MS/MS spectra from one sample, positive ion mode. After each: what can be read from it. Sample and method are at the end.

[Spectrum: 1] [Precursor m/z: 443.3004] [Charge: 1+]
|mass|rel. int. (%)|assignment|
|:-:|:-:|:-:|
|81.0701|5|C6H9+|
|83.0857|12|C6H11+|
|93.0699|7|C7H9+|
|95.0855|4|C7H11+|
|107.0856|36|C8H11+|
|109.1013|6|C8H13+|
|121.1013|8||
|123.1169|43|C9H15+|
|125.0962|14|C8H13O+|
|133.1012|6|C10H13+|
|139.0754|9|C8H11O2+|
|149.1326|9|C11H17+|
|151.1119|17|C10H15O+|
|153.0912|88|C9H13O2+|
|163.1483|11|C12H19+|
|169.1225|100|C10H17O2+|
|171.1018|11|C9H15O3+|
|179.1068|16|C11H15O2+|
|189.1639|5|C14H21+|
|191.1431|6|C13H19O+|
|195.1382|10|C12H19O2+|
|197.1166|5|C11H17O3+|
|209.1538|26|C13H21O2+|
|215.1281|8|C11H19O4+|
|235.1693|6|C15H23O2+|
|253.1799|12|C15H25O3+|
Interpretation: Ion C24H43O7+, likely [M+H]+ of C24H42O7; structure open. It comes off at 9.4 min.

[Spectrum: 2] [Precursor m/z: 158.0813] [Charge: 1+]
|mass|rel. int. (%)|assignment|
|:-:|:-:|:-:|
|76.0759|55|C3H10NO+|
|78.9972|5||
|83.0857|17|C6H11+|
|84.0809|8|C5H10N+|
|95.0857|3||
|97.0077|13||
|98.0601|5|C5H8NO+|
|98.0965|6||
|102.0914|4|C5H12NO+|
|106.9920|22||
|112.0757|52|C6H10NO+|
|114.0550|4|C5H8NO2+|
|114.0913|3|C6H12NO+|
|116.1071|5||
|125.0026|25||
|130.0863|3|C6H12NO2+|
|140.0706|5|C7H10NO2+|
|158.0813|100|precursor|
Interpretation: Composition C7H12NO3+; not identified further. It comes off at 1.6 min.

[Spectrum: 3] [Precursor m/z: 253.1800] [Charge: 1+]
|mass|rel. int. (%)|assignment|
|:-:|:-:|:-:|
|81.0701|36|C6H9+|
|83.0858|21|C6H11+|
|85.0650|100|C5H9O+|
|93.0700|33|C7H9+|
|95.0492|19|C6H7O+|
|95.0856|46|C7H11+|
|101.0421|29||
|105.0700|27|C8H9+|
|107.0856|89|C8H11+|
|109.0650|21|C7H9O+|
|109.1013|42|C8H13+|
|113.0598|61|C6H9O2+|
|119.0857|44|C9H11+|
|121.1013|71||
|123.1169|28|C9H15+|
|125.0962|41|C8H13O+|
|127.0754|20|C7H11O2+|
|133.1013|54|C10H13+|
|135.1169|50|C10H15+|
|137.0963|20|C9H13O+|
|147.1170|72|C11H15+|
|149.1327|34|C11H17+|
|151.1119|30|C10H15O+|
|159.1170|39|C12H15+|
|161.1327|26|C12H17+|
|175.1483|42|C13H19+|
|177.1275|34|C12H17O+|
|177.1638|19|C13H21+|
|189.1641|18||
|193.1590|19|C13H21O+|
|197.1173|22||
|199.1481|20||
|203.1796|58||
|209.1539|45||
|217.1589|26|C15H21O+|
|235.1698|59|C15H23O2+|
Interpretation: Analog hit: 1-methyl-4-(6-methylhept-5-en-2-yl)-2,3-dioxabicyclo[2.2.2]oct-5-ene | CC(C)=CCCC(C)C12C=CC(C)(CC1)OO2 | [M+H]+ | delta +15.9949 | +O. Formula C15H24O3, [M+H]+. The formula is firmer than the structure. It comes off at 9.8 min.

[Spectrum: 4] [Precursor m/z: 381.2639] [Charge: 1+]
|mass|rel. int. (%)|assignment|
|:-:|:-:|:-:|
|81.0701|24|C6H9+|
|83.0857|24|C6H11+|
|93.0700|24|C7H9+|
|95.0494|16|C6H7O+|
|95.0856|46|C7H11+|
|99.0442|38|C5H7O2+|
|105.0335|12|C7H5O+|
|105.0701|20|C8H9+|
|107.0857|25|C8H11+|
|109.0650|18|C7H9O+|
|109.1014|31|C8H13+|
|111.0807|28|C7H11O+|
|119.0858|27|C9H11+|
|121.1012|27||
|123.0803|18|C8H11O+|
|123.1167|15|C9H15+|
|125.0961|16|C8H13O+|
|133.1015|25|C10H13+|
|135.1171|20|C10H15+|
|137.0959|23|C9H13O+|
|139.1119|100|C9H15O+|
|147.1171|18|C11H15+|
|149.0960|12|C10H13O+|
|154.1228|98||
|157.0861|32|C8H13O3+|
|163.1483|13|C12H19+|
|171.1494|59||
|173.1328|15|C13H17+|
|175.0969|76|C8H15O4+|
|189.1640|60|C14H21+|
|191.1429|13|C13H19O+|
|207.1747|52|C14H23O+|
|211.1326|23|C12H19O3+|
|277.2166|17|C18H29O2+|
|363.2510|12||
|381.2618|19|precursor|
Interpretation: Composition C22H37O5+; not identified further. It comes off at 9.9 min.

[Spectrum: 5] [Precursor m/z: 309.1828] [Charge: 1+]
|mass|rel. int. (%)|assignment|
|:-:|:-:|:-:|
|81.0701|7|C6H9+|
|83.0857|5|C6H11+|
|93.0700|6|C7H9+|
|95.0856|9|C7H11+|
|98.9843|18||
|105.0701|4|C8H9+|
|107.0857|7|C8H11+|
|109.0648|6|C7H9O+|
|109.1013|5|C8H13+|
|119.0857|5|C9H11+|
|121.1013|8||
|123.0804|8|C8H11O+|
|131.0857|5|C10H11+|
|133.1013|5|C10H13+|
|135.1169|4|C10H15+|
|139.0156|100||
|145.1016|4|C11H13+|
|147.1171|4|C11H15+|
|159.1170|5|C12H15+|
|197.0574|25|C11H10NaO2+|
|199.0757|4||
|291.1964|5||
|309.1845|5|precursor|
Interpretation: Composition C19H26NaO2+; not identified further. This ion alone may not settle the call. It comes off at 10.0 min.

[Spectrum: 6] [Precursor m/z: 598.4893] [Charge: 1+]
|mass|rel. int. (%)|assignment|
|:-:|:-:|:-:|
|81.0698|7|C6H9+|
|83.0855|6|C6H11+|
|85.1013|19|C6H13+|
|87.0440|6|C4H7O2+|
|89.0598|100||
|97.1014|5|C7H13+|
|107.0858|6|C8H11+|
|109.1012|6|C8H13+|
|111.0806|6|C7H11O+|
|111.1166|5|C8H15+|
|117.0909|7|C6H13O2+|
|121.1006|6||
|133.0859|54||
|153.0923|6||
|153.1435|4||
|154.1228|29|C9H16NO+|
|155.1066|5|C9H15O2+|
|155.1268|5||
|159.1163|5|C12H15+|
|172.1334|33|C9H18NO2+|
|177.1120|16||
|186.1504|4||
|221.1383|6||
|234.1737|7||
|234.8193|5||
|581.4608|6||
Interpretation: Composition C31H68NO9+; not identified further. It comes off at 11.7 min.

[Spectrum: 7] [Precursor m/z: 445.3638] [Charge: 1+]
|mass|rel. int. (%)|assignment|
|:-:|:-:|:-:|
|85.1013|6|C6H13+|
|89.0599|8||
|121.0650|6|C8H9O+|
|133.0861|4||
|165.0913|4|C10H13O2+|
|173.1174|4|C9H17O3+|
|185.1151|13||
|189.0160|7||
|199.0732|11||
|229.1801|100|C13H25O3+|
|299.1625|5||
|300.1653|7||
|301.1411|9||
|315.1801|4||
|316.1843|7||
|333.1313|16||
|400.2540|5||
Interpretation: Composition C24H49N2O5+; not identified further. This ion alone may not settle the call. It comes off at 10.5 min.

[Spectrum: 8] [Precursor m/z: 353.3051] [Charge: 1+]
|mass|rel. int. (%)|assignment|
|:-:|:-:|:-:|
|79.0547|12|C6H7+|
|81.0701|32|C6H9+|
|83.0860|11|C6H11+|
|93.0699|18|C7H9+|
|95.0492|5||
|95.0857|41|C7H11+|
|97.0651|17|C6H9O+|
|97.1016|11|C7H13+|
|107.0855|19|C8H11+|
|109.1011|24|C8H13+|
|111.1179|5||
|119.0858|9|C9H11+|
|121.1012|46||
|123.1173|14|C9H15+|
|133.1016|7|C10H13+|
|135.1167|33|C10H15+|
|137.1329|5|C10H17+|
|145.1015|6||
|147.1176|6|C11H15+|
|149.1333|11|C11H17+|
|161.1328|8|C12H17+|
|163.1488|4|C12H19+|
|175.1485|4|C13H19+|
|317.2846|30|C22H37O+|
|335.2362|5||
|335.2948|100|C22H39O2+|
|353.3065|10|precursor|
Interpretation: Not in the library, but it fragments like FA 20:2 offset by +44.0262 = +C2H4O. So [M+H]+ of C22H40O3. The scaffold is a hypothesis. It comes off at 11.3 min.

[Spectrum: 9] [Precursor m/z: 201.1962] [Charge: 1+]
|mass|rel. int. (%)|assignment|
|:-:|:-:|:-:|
|81.0701|4|C6H9+|
|95.0856|4|C7H11+|
|128.1434|8|C8H18N+|
|130.1592|100|C8H20N+|
|156.1384|6|C9H18NO+|
|159.1172|5||
|173.1327|14||
|201.1960|14|precursor|
Interpretation: Ion C11H25N2O+, likely [M+H]+ of C11H24N2O; structure open. It comes off at 9.0 min.

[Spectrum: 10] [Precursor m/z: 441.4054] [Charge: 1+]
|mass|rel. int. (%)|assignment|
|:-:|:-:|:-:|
|81.0701|6|C6H9+|
|82.0654|100|C5H8N+|
|83.0492|13|C5H7O+|
|95.0856|5|C7H11+|
|100.0758|46|C5H10NO+|
|115.0756|9|C6H11O2+|
|121.1012|4||
|364.3221|18|C23H42NO2+|
Interpretation: Best ion formula, uncertain: C26H53N2O3+. It comes off at 11.5 min.

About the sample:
Source given for the study: environmental samples
MS platform: Q Exactive
Study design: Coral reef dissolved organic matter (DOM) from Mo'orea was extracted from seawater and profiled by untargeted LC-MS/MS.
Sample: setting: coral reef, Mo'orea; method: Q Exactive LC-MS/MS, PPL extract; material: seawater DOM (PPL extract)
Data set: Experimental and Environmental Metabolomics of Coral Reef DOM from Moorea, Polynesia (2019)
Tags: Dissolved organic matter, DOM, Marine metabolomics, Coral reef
